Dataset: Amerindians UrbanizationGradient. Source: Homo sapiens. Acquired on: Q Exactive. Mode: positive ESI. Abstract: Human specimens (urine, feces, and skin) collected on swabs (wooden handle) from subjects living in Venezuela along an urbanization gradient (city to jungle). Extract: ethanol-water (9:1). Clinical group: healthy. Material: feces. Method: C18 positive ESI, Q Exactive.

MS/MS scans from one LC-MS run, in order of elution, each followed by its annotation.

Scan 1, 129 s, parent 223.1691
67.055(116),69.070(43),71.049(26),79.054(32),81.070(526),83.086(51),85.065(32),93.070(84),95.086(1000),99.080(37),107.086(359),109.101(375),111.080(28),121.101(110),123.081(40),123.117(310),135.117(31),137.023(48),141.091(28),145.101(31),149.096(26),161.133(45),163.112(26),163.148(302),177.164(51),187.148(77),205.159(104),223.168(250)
Fragment formulas: 95.086 C7H11+, 81.070 C6H9+. Composition C14H23O2+; not identified further.

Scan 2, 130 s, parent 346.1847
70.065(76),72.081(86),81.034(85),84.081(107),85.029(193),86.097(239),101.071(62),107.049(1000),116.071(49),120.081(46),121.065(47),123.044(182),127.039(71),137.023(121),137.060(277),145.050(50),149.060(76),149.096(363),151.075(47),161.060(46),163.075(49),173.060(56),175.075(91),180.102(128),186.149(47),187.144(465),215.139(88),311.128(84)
Main product ions: 149.096 C10H13O+, 137.060 C8H9O2+, 107.049 C7H7O+, 85.029 C4H5O2+. Composition C16H28NO7+; not identified further.

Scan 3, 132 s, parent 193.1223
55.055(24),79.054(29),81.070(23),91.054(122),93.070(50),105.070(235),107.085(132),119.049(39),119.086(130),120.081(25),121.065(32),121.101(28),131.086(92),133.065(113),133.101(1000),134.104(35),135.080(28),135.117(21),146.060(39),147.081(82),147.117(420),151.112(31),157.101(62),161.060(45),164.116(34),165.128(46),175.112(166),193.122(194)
Assigned ions: 147.117 C11H15+, 133.101 C10H13+. Composition C12H17O2+; not identified further.

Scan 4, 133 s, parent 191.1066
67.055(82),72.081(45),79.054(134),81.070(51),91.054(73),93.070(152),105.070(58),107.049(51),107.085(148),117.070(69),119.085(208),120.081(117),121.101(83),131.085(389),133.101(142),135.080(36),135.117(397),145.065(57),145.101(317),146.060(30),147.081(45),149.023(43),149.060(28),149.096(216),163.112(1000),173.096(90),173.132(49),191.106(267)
Level 4: C12H15O2+.

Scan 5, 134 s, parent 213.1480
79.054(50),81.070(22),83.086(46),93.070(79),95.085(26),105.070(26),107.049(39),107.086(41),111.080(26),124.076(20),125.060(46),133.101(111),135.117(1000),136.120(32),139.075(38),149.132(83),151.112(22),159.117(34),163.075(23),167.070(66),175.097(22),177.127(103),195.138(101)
Likely formula C12H20O3 ([M+H]+, ion C12H21O3+).
Candidates for C12H20O3 [M+H]+, with the chance of each: cucurbic acid, CCC=CCC1C(O)CCC1CC(=O)O (49%) | CCC=CCC1CCC(O)C1CC(=O)O (4%) | CCCCCC12OC(=O)CC1CCC2O (3%) | something else (44%)

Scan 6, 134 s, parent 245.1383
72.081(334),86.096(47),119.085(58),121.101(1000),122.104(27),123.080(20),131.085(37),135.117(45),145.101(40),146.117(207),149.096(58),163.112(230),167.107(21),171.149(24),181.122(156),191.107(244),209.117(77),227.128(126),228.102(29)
Main product ions: 227.128 C12H19O4+, 209.117 C12H17O3+, 191.107 C12H15O2+, 181.122 C11H17O2+, 163.112 C11H15O+, 119.085 C9H11+. Likely formula C12H20O5 ([M+H]+, ion C12H21O5+).

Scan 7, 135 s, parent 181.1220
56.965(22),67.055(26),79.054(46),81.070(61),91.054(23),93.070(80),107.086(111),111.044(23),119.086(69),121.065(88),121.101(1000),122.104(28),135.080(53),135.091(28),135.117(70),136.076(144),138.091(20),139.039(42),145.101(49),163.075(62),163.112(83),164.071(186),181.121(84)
Fragments: 163.112 C11H15O+, 121.065 C8H9O+, 107.086 C8H11+, 93.070 C7H9+. Composition C11H17O2+; not identified further. Co-elutes with 6, which gives this ion as a fragment: possibly formed in the source.

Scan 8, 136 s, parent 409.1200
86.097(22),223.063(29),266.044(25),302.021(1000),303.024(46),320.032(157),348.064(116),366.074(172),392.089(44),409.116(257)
Unassigned.

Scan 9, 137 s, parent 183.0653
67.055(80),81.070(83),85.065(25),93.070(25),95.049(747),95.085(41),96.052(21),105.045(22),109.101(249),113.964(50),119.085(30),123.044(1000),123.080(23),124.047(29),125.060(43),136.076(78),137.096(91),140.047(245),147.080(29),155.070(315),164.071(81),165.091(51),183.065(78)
Main product ions: 155.070 C8H11O3+, 123.044 C7H7O2+, 95.049 C6H7O+, 81.070 C6H9+. Likely formula C9H10O4 ([M+H]+, ion C9H11O4+).
Candidates for C9H10O4 [M+H]+, with the chance of each: Syringaldehyde, COc1cc(C=O)cc(OC)c1O (28%) | 5-hydroxy-2,4-dimethoxybenzaldehyde, COc1cc(OC)c(C=O)cc1O (3%) | 4-hydroxy-2,5-dimethoxybenzaldehyde, COc1cc(C=O)c(OC)cc1O (3%) | something else (66%)

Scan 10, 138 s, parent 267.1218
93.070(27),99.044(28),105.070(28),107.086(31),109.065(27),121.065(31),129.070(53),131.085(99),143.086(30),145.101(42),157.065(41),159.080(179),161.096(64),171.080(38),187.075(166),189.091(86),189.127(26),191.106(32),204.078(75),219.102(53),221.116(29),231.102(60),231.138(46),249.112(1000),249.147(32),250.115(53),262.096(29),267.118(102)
Likely formula C14H18O5 ([M+H]+, ion C14H19O5+).

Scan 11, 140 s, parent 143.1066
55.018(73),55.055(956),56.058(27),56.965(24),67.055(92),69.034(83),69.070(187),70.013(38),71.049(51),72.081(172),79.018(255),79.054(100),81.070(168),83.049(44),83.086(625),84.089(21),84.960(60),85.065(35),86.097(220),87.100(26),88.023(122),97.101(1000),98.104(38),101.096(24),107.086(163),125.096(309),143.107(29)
Fragments: 97.101 C7H13+, 83.086 C6H11+, 55.055 C4H7+. C8H15O2+ fits the precursor and fragments; [M+H]+ of C8H14O2. Structure not assigned.

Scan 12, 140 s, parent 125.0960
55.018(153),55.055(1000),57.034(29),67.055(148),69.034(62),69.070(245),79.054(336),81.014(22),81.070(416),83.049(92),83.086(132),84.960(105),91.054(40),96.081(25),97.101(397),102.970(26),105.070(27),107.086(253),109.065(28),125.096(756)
Composition C8H13O+; not identified further.

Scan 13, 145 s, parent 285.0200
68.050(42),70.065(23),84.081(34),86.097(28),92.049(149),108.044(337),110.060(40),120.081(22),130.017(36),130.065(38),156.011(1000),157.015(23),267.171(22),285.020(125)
Putatively Sulfachloropyridazine (C10H9ClN4O2S, [M+H]+): Nc1ccc(S(=O)(=O)Nc2ccc(Cl)nn2)cc1 Alternative with the same formula: Sulfaclozine (Nc1ccc(S(=O)(=O)Nc2cncc(Cl)n2)cc1). Class: Benzenoids / Benzene and substituted derivatives.

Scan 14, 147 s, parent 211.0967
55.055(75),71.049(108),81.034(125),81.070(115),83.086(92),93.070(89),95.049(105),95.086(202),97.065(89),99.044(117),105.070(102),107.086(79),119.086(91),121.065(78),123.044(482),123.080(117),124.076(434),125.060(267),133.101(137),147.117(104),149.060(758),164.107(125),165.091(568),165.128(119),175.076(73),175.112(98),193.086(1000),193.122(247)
Main product ions: 193.086 C11H13O3+, 165.091 C10H13O2+, 149.060 C9H9O2+, 125.060 C7H9O2+, 123.044 C7H7O2+, 95.086 C7H11+. Likely formula C11H14O4 ([M+H]+, ion C11H15O4+).
Candidates for C11H14O4 [M+H]+, with the chance of each: O=C(O)CCCCc1cc(O)cc(O)c1 (27%) | 5-34DiHydroxyPhenylValeric acid, O=C(O)CCCCc1ccc(O)c(O)c1 (13%) | something else (60%)

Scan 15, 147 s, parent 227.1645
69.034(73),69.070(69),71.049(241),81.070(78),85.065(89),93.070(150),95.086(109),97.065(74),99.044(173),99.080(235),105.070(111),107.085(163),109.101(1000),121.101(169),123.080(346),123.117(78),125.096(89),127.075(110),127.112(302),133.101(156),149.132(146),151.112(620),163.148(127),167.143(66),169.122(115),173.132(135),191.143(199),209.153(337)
Fragment formulas: 209.153 C13H21O2+, 151.112 C10H15O+, 123.080 C8H11O+, 109.101 C8H13+. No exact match. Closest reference: 7-methylidene-10-oxo-4-propan-2-ylundec-5-enoic acid, C=C(C=CC(CCC(=O)O)C(C)C)CCC(C)=O ([M+H]+ 253.1798), shifted by -26.0157 (-C2H2). Likely C13H22O3, observed as [M+H]+. Most simply C2H2 fewer, position undetermined. Treat the relationship as a lead only.

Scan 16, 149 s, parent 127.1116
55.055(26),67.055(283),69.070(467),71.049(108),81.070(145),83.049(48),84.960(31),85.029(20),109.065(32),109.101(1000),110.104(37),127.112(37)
Composition C8H15O+; not identified further.

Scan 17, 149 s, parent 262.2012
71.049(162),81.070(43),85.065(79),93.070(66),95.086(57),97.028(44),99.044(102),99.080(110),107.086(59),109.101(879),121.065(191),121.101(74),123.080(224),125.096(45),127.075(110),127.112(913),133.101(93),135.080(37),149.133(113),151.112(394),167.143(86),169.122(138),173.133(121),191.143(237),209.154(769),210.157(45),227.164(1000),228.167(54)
Peaks explained: 227.164 C13H23O3+, 127.112 C8H15O+. Likely formula C13H24O4 ([M+NH4]+, ion C13H28NO4+).
Candidates for C13H24O4 [M+NH4]+, with the chance of each: CC(=O)CCC(O)C1(C)CCC(C(C)(C)O)O1 (11%) | something else (89%)

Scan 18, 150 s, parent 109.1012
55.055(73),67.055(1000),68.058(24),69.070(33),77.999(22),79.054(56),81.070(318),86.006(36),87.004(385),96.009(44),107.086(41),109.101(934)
Composition C8H13+; not identified further.

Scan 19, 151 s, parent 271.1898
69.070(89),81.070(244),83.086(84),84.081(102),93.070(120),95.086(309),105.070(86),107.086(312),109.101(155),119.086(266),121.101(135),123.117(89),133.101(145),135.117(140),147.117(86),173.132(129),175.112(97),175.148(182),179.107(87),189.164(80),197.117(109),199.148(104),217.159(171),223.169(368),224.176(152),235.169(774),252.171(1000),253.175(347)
Ion C15H27O4+; neutral C15H26O4, RDBE 3; structure open.

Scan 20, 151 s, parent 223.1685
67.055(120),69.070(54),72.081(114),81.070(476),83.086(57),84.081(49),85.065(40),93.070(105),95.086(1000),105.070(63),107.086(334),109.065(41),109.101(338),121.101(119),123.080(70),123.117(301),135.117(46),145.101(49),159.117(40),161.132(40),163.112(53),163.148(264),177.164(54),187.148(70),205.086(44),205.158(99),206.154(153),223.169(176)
Composition C14H23O2+; not identified further. Co-elutes with 19, which gives this ion as a fragment: possibly formed in the source.

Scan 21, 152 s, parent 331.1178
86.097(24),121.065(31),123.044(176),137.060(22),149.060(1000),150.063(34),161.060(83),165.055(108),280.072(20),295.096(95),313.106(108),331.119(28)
Likely formula C18H18O6 ([M+H]+, ion C18H19O6+). Likely class: Furanoid lignans.
Candidates for C18H18O6 [M+H]+, with the chance of each: 3,4-bis[(3,4-dihydroxyphenyl)methyl]oxolan-2-one, O=C1OCC(Cc2ccc(O)c(O)c2)C1Cc1ccc(O)c(O)c1 (13%) | O=C1OCC(Cc2cc(O)cc(O)c2)C1Cc1cc(O)cc(O)c1 (in silico) (6%) | something else (81%)

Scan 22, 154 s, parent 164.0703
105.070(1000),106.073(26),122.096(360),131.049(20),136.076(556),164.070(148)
Composition C9H10NO2+; not identified further.
Candidates for C9H11NO3 [M+H-H2O]+, with the chance of each: Tyrosine, NC(Cc1ccc(O)cc1)C(=O)O (29%) | something else (71%)
